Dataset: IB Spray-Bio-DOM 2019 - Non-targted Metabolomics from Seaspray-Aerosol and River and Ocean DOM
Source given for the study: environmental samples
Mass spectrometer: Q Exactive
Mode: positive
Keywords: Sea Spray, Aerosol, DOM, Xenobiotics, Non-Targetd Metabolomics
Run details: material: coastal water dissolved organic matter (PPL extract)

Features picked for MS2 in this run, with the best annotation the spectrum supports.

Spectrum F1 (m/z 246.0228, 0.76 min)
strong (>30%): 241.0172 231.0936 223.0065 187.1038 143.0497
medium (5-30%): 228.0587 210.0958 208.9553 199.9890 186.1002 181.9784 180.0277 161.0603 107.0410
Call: Unassigned.

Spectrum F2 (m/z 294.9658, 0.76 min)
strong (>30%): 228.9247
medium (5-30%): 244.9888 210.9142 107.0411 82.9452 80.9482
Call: Unassigned.

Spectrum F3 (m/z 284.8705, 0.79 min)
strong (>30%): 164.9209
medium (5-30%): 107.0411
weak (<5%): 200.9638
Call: No annotation.

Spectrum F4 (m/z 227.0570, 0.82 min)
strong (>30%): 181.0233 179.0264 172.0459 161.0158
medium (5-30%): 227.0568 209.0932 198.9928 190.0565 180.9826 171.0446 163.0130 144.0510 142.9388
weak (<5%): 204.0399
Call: Unassigned.

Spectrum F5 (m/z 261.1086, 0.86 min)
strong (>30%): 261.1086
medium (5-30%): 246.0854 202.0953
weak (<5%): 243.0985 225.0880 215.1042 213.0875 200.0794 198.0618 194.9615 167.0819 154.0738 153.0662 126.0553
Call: C10H17N2O6+; most likely C10H16N2O6 as [M+H]+. No structure assigned. Likely class: Carboxylic acids and derivatives.
Candidates for C10H16N2O6 [M+H]+, with the chance of each: COC1=C(N)CC(O)(CO)C(O)C1=NCC(=O)O (in silico), p=0.12; COC1=C(N)C(O)C(O)(CO)CC1=NCC(=O)O (in silico), p=0.07; something else, p=0.81
Peak assignments: m/z 261.1086 C10H17N2O6+ precursor; m/z 246.0854 C9H14N2O6+•; m/z 243.0985 C10H15N2O5+ loss of H2O; m/z 225.0880 C10H13N2O4+ loss of 2 H2O; m/z 213.0875 C9H13N2O4+ loss of CH4O2; m/z 167.0819 C8H11N2O2+ loss of C2H6O4; m/z 153.0662 C7H9N2O2+; m/z 126.0553 C6H8NO2+

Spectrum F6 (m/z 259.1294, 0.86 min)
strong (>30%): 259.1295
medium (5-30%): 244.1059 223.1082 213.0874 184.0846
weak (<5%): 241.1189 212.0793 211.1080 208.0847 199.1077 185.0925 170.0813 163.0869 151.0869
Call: C11H19N2O5+; most likely C11H18N2O5 as [M+H]+. No structure assigned.
Candidates for C11H18N2O5 [M+H]+, with the chance of each: aplysiapalythine C, CN=C1CC(O)(CO)CC(NCC(=O)O)=C1OC, p=0.29; COC1=C(NC=C(O)CO)CC(O)(CO)CC1=N (in silico), p=0.06; something else, p=0.65
Peak assignments: m/z 259.1295 C11H19N2O5+ precursor; m/z 244.1059 C10H16N2O5+•; m/z 241.1189 C11H17N2O4+ loss of H2O; m/z 223.1082 C11H15N2O3+ loss of 2 H2O; m/z 213.0874 C9H13N2O4+ loss of C2H6O; m/z 212.0793 C9H12N2O4+•; m/z 211.1080 C10H15N2O3+ loss of CH4O2; m/z 199.1077 C9H15N2O3+ loss of C2H4O2; m/z 185.0925 C8H13N2O3+ loss of C3H6O2; m/z 184.0846 C8H12N2O3+•; m/z 170.0813 C8H12NO3+ loss of C3H7NO2; m/z 163.0869 C9H11N2O+ loss of C2H8O4; m/z 151.0869 C8H11N2O+

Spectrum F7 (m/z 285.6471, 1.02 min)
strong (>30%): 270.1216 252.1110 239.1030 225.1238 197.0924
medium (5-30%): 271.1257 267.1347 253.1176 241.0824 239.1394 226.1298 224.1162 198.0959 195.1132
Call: No annotation.

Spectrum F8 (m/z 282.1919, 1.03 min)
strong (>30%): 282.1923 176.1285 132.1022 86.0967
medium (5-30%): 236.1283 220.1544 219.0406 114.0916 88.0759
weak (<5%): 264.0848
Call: C12H28NO6+; most likely C12H27NO6 as [M+H]+. No structure assigned.
Peak assignments: m/z 282.1923 C12H28NO6+ precursor; m/z 220.1544 C10H22NO4+ loss of C2H6O2; m/z 176.1285 C8H18NO3+; m/z 132.1022 C6H14NO2+; m/z 114.0916 C6H12NO+; m/z 88.0759 C4H10NO+; m/z 86.0967 C5H12N+
